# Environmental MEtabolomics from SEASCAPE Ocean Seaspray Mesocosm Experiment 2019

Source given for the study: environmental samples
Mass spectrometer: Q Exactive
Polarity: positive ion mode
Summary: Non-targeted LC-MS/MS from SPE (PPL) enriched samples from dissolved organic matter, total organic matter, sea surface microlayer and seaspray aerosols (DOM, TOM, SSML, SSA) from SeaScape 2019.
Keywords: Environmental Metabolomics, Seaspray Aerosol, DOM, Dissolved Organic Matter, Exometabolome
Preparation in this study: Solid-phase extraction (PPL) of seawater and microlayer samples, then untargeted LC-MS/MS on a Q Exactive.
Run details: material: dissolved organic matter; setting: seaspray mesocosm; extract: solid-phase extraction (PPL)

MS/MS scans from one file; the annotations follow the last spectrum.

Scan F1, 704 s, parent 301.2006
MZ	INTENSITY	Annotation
301.2008	0.610	precursor
215.1276	0.092	C11H19O4+
197.1170	0.108	C11H17O3+
179.1065	0.081
169.1223	0.026
151.1115	0.042	C10H15O+
148.0684	0.029
147.0650	0.654	C6H11O4+
133.1012	0.023
130.0577	0.046
129.0544	1.000	C6H9O3+
111.0438	0.340	C6H7O2+
101.0594	0.387	C5H9O2+
83.0488	0.066	C5H7O+
69.0696	0.275	C5H9+
Scan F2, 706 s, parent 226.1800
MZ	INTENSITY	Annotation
226.1800	0.754	precursor
208.1693	0.117	C13H22NO+
198.1850	0.193
181.1585	0.205	C12H21O+
180.1745	1.000	C12H22N+
173.1323	0.148	C13H17+
163.1480	0.611	C12H19+
124.1119	0.104	C8H14N+
121.1010	0.199	C9H13+
114.0911	0.095	C6H12NO+
111.0802	0.114	C7H11O+
107.0853	0.201	C8H11+
100.0754	0.099	C5H10NO+
97.1009	0.207	C7H13+
95.0852	0.250	C7H11+
93.0696	0.095	C7H9+
83.0852	0.261	C6H11+
81.0696	0.238	C6H9+
Scan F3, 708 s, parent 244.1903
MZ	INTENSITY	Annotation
229.0985	0.232
226.1799	1.000	C13H24NO2+
220.0275	0.121
216.1385	0.123
198.1841	0.189	C12H24NO+
181.1572	0.144
180.1747	0.381	C12H22N+
163.1478	0.304	C12H19+
83.0846	0.135	C6H11+
Scan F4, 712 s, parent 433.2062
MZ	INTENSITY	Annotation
217.1068	0.141	C10H17O5+
173.0806	0.252	C8H13O4+
156.0734	0.062
155.0701	1.000	C8H11O3+
129.0544	0.095	C6H9O3+
127.0751	0.040	C7H11O2+
111.0438	0.080	C6H7O2+
83.0489	0.037
Scan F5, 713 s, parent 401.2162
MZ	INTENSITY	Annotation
255.1583	0.031
202.1154	0.031
201.1119	0.629	C10H17O4+
183.1013	0.310	C10H15O3+
148.0683	0.022
147.0650	0.806	C6H11O4+
130.0577	0.032
129.0544	1.000	C6H9O3+
111.0438	0.295	C6H7O2+
101.0594	0.344	C5H9O2+
83.0489	0.037
55.0540	0.050	C4H7+
Scan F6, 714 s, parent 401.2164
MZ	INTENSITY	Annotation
255.1584	0.029
202.1154	0.036
201.1120	0.625	C10H17O4+
183.1015	0.306	C10H15O3+
148.0683	0.026
147.0651	0.762	C6H11O4+
130.0579	0.031
129.0545	1.000	C6H9O3+
111.0438	0.281	C6H7O2+
101.0594	0.334	C5H9O2+
83.0489	0.038
55.0540	0.054	C4H7+
Scan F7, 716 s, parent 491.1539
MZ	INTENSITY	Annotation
473.1427	0.104	C24H25O10+
429.2810	0.041
429.1172	0.279	C22H21O9+
385.0913	0.387	C20H17O8+
359.0756	0.146	C18H15O8+
341.0651	0.372	C18H13O7+
281.1015	0.729	C14H17O6+
255.0859	0.058	C12H15O6+
227.0522	0.063
193.0493	1.000	C10H9O4+
175.0386	0.049	C10H7O3+
149.0231	0.951	C8H5O3+
133.0284	0.020
Scan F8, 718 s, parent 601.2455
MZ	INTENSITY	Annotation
601.2454	1.000	precursor
474.2021	0.023
473.1975	0.124	C20H34NaO11+
455.1877	0.043	C20H32NaO10+
411.1621	0.013	C18H28NaO9+
386.1536	0.013
385.1464	0.083	C16H26NaO9+
367.1364	0.029	C16H24NaO8+
257.0983	0.015	C10H18NaO6+
120.1067	0.010
Scan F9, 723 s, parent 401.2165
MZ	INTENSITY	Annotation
355.1912	0.054
217.0860	0.128	C13H13O3+
201.1119	0.573	C10H17O4+
185.0959	0.213	C13H13O+
183.1015	0.306	C10H15O3+
165.0899	0.064	C10H13O2+
159.0803	0.052	C11H11O+
149.0229	0.114	C8H5O3+
147.0651	0.726	C6H11O4+
137.0965	0.079	C9H13O+
129.0545	1.000	C6H9O3+
125.0960	0.056	C8H13O+
111.0806	0.045	C7H11O+
111.0439	0.298	C6H7O2+
101.0594	0.335	C5H9O2+
83.0854	0.046	C6H11+
83.0490	0.072	C5H7O+
73.0648	0.057	C4H9O+
Scan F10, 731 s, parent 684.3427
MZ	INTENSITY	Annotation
433.2062	0.100	C20H33O10+
389.1805	0.112	C18H29O9+
345.1554	0.033
261.1326	0.092	C12H21O6+
217.1068	0.509	C10H17O5+
199.0963	0.041	C10H15O4+
173.0806	0.548	C8H13O4+
155.0700	1.000	C8H11O3+
129.0544	0.098	C6H9O3+
111.0438	0.090	C6H7O2+
83.0488	0.024
Scan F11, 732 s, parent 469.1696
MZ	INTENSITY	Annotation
469.1700	0.027	precursor
407.1338	0.034
393.1172	0.043	C19H21O9+
309.1315	0.021
295.1171	0.369	C15H19O6+
255.0858	0.290	C12H15O6+
233.0802	0.093	C13H13O4+
207.0647	0.118	C11H11O4+
193.0491	1.000	C10H9O4+
189.0542	0.285	C11H9O3+
157.0493	0.325	C7H9O4+
149.0230	0.528	C8H5O3+
143.0333	0.051	C6H7O4+
133.0277	0.028
99.0073	0.214	C4H3O3+
59.0489	0.059	C3H7O+
Scan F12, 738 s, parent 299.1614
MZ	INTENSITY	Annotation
299.1637	0.820	precursor
281.1539	0.280
271.1685	0.160
253.1585	0.347
239.1425	0.127
211.1473	0.193
211.1106	0.110
199.0727	0.835	C6H16O5P+
173.0960	0.109
155.0855	0.288
143.0103	0.991	C2H8O5P+
124.9994	0.265
116.9941	0.103
101.0958	0.895	C6H13O+
98.9838	0.953	H4O4P+
83.0852	0.614	C6H11+
57.0696	1.000	C4H9+
55.0540	0.300	C4H7+
Scan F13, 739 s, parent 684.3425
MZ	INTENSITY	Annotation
433.2058	0.117	C20H33O10+
389.1801	0.143	C18H29O9+
345.1521	0.044
261.1329	0.091	C12H21O6+
217.1067	0.529	C10H17O5+
199.0962	0.055	C10H15O4+
173.0806	0.571	C8H13O4+
155.0701	1.000	C8H11O3+
129.0544	0.079	C6H9O3+
127.0742	0.021
111.0436	0.096	C6H7O2+
101.0586	0.026
83.0483	0.026
Scan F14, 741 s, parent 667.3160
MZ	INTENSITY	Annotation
433.2048	0.048	C20H33O10+
389.1786	0.068
261.1314	0.061
217.1067	0.385	C10H17O5+
199.0957	0.036
173.0809	0.567	C8H13O4+
155.0702	1.000	C8H11O3+
129.0546	0.124	C6H9O3+
111.0437	0.121	C6H7O2+
101.0591	0.040	C5H9O2+
Scan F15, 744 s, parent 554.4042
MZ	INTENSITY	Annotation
554.4042	0.450	precursor
537.3967	0.155
536.3932	0.611	C31H54NO6+
519.3857	0.200
518.3829	0.772	C31H52NO5+
500.3722	0.294	C31H50NO4+
480.3672	0.245	C28H50NO5+
463.3594	0.116
462.3569	0.506	C28H48NO4+
444.3465	0.399	C28H46NO3+
313.2203	0.126
312.2163	1.000	C17H30NO4+
294.2057	0.378	C17H28NO3+
284.2216	0.173	C16H30NO3+
266.2111	0.142	C16H28NO2+
238.1798	0.437	C14H24NO2+
156.1016	0.767	C8H14NO2+
95.0851	0.159	C7H11+
Scan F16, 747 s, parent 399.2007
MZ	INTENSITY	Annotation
381.2042	0.021
323.1481	0.395	C17H23O6+
265.1057	0.020
207.0649	0.706	C11H11O4+
189.0542	0.089	C11H9O3+
167.0334	0.034
163.0384	0.065	C9H7O3+
149.0231	1.000	C8H5O3+
117.0906	0.035
59.0489	0.284	C3H7O+
Scan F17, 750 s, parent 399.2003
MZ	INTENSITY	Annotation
381.2058	0.023
323.1478	0.368	C17H23O6+
283.0809	0.023
265.1059	0.026
207.0648	0.665	C11H11O4+
189.0542	0.065	C11H9O3+
167.0343	0.023
163.0388	0.070	C9H7O3+
149.0231	1.000	C8H5O3+
135.0795	0.022
117.0905	0.032
95.0850	0.022
59.0489	0.342	C3H7O+
57.0334	0.020
Scan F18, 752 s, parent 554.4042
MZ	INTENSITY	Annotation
554.4044	0.394	precursor
537.3972	0.178
536.3938	0.528	C31H54NO6+
519.3865	0.258
518.3834	0.698	C31H52NO5+
500.3730	0.283	C31H50NO4+
480.3679	0.208	C28H50NO5+
463.3605	0.129
462.3574	0.464	C28H48NO4+
444.3467	0.380	C28H46NO3+
313.2202	0.174
312.2166	1.000	C17H30NO4+
294.2061	0.347	C17H28NO3+
284.2216	0.172	C16H30NO3+
266.2115	0.140	C16H28NO2+
238.1799	0.403	C14H24NO2+
156.1018	0.702	C8H14NO2+
95.0852	0.144	C7H11+
Scan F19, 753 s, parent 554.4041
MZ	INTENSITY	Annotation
554.4042	0.403	precursor
537.3965	0.166
536.3935	0.533	C31H54NO6+
519.3867	0.239
518.3830	0.673	C31H52NO5+
500.3724	0.279	C31H50NO4+
480.3678	0.198	C28H50NO5+
463.3605	0.130
462.3570	0.416	C28H48NO4+
444.3463	0.376	C28H46NO3+
313.2199	0.146
312.2164	1.000	C17H30NO4+
294.2057	0.325	C17H28NO3+
284.2217	0.161	C16H30NO3+
266.2109	0.136	C16H28NO2+
238.1797	0.428	C14H24NO2+
156.1016	0.706	C8H14NO2+
95.0852	0.156	C7H11+
Scan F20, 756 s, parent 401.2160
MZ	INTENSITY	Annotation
401.2148	0.045	precursor
273.1694	0.061	C14H25O5+
255.1589	0.051	C14H23O4+
202.1149	0.031
201.1119	1.000	C10H17O4+
183.1013	0.126	C10H15O3+
165.0906	0.028
147.0650	0.304	C6H11O4+
137.0960	0.027
129.0544	0.626	C6H9O3+
115.0752	0.021
111.0438	0.223	C6H7O2+
101.0594	0.186	C5H9O2+
83.0489	0.049	C5H7O+
55.0540	0.030

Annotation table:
F1 (301.2006): Ion formula C16H29O5+; adduct and structure open. Estimated probability 0.98.
F2 (226.1800): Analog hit: Brassylic acid | O=C(O)CCCCCCCCCCCC(=O)O | [M+H-H2O]+ | delta -0.9840 | +HN -O. That gives C13H24NO2+. The link is tentative.
F3 (244.1903): Ion C13H26NO3+, likely [M+H]+ of C13H25NO3; structure open. Estimated probability 0.94.
Chance of each structure for C13H25NO3 [M+H]+: 13-amino-13-oxotridecanoic acid, NC(=O)CCCCCCCCCCCC(=O)O (in silico): 0.08; N-Undecanoylglycine, CCCCCCCCCCC(=O)NCC(=O)O: 0.05; NCCCC(=O)CCCCCCCCC(=O)O (in silico): 0.04; other: 0.83
F4 (433.2062): Ion formula C20H33O10+; adduct and structure open. Likely class: Carboxylic acids and derivatives. Estimated probability 0.94.
F5 (401.2162): Ion formula C20H33O8+; adduct and structure open. Likely class: Carboxylic acids and derivatives. Estimated probability 1.00.
F6 (401.2164): Ion formula C20H33O8+; adduct and structure open. Likely class: Carboxylic acids and derivatives. Estimated probability 1.00.
F7 (491.1539): Ion formula C24H27O11+; adduct and structure open. Likely class: Carboxylic acids and derivatives.
F8 (601.2455): Ion C26H42NaO14+, likely [M+Na]+ of C26H42O14; structure open.
Chance of each structure for C26H42O14 [M+Na]+: O=C(O)CCCCC(=O)OCCOCCOC(=O)CCCCC(=O)OCCOCCOC(=O)CCCCC(=O)O (in silico): 0.15; other: 0.85
F9 (401.2165): Ion formula C20H33O8+; adduct and structure open. Likely class: Carboxylic acids and derivatives. Estimated probability 1.00.
F10 (684.3427): Ion formula C30H54NO16+; adduct and structure open. Likely class: Carboxylic acids and derivatives.
F11 (469.1696): Ion formula C22H29O11+; adduct and structure open.
F12 (299.1614): Level 3: C12H27O6P | [M+H]+ | Bis(2-butoxyethyl) hydrogen phosphate or isomer | CCCCOCCOP(=O)(O)OCCOCCCC
F13 (684.3425): Ion C30H54NO16+, likely [M+NH4]+ of C30H50O16; structure open. Likely class: Carboxylic acids and derivatives. Estimated probability 0.94.
F14 (667.3160): Ion C30H51O16+, likely [M+H]+ of C30H50O16; structure open. Likely class: Carboxylic acids and derivatives.
F15 (554.4042): Ion formula C31H56NO7+; adduct and structure open. Estimated probability 0.91.
F16 (399.2007): Ion C20H31O8+, likely [M+H]+ of C20H30O8; structure open. Likely class: Benzene and substituted derivatives. Estimated probability 0.93.
Chance of each structure for C20H30O8 [M+H]+: bis[2-(2-hydroxypropoxy)propyl] benzene-1,4-dicarboxylate, CC(O)COC(C)COC(=O)c1ccc(C(=O)OCC(C)OCC(C)O)cc1: 0.21; CC(O)COCC(C)OC(=O)c1ccc(C(=O)OC(C)COCC(C)O)cc1: 0.08; bis[3-(3-hydroxypropoxy)propyl] benzene-1,4-dicarboxylate, O=C(OCCCOCCCO)c1ccc(C(=O)OCCCOCCCO)cc1: 0.06; bis[3-(3-hydroxypropoxy)propyl] benzene-1,3-dicarboxylate, O=C(OCCCOCCCO)c1cccc(C(=O)OCCCOCCCO)c1: 0.05; other: 0.60
F17 (399.2003): Ion C20H31O8+, likely [M+H]+ of C20H30O8; structure open. Estimated probability 0.93.
Chance of each structure for C20H30O8 [M+H]+: bis[2-(2-hydroxypropoxy)propyl] benzene-1,4-dicarboxylate, CC(O)COC(C)COC(=O)c1ccc(C(=O)OCC(C)OCC(C)O)cc1: 0.21; CC(O)COCC(C)OC(=O)c1ccc(C(=O)OC(C)COCC(C)O)cc1: 0.08; bis[3-(3-hydroxypropoxy)propyl] benzene-1,4-dicarboxylate, O=C(OCCCOCCCO)c1ccc(C(=O)OCCCOCCCO)cc1: 0.06; bis[3-(3-hydroxypropoxy)propyl] benzene-1,3-dicarboxylate, O=C(OCCCOCCCO)c1cccc(C(=O)OCCCOCCCO)c1: 0.05; other: 0.60
F18 (554.4042): Ion formula C31H56NO7+; adduct and structure open.
F19 (554.4041): Ion formula C31H56NO7+; adduct and structure open.
F20 (401.2160): Ion formula C20H33O8+; adduct and structure open. Estimated probability 1.00.
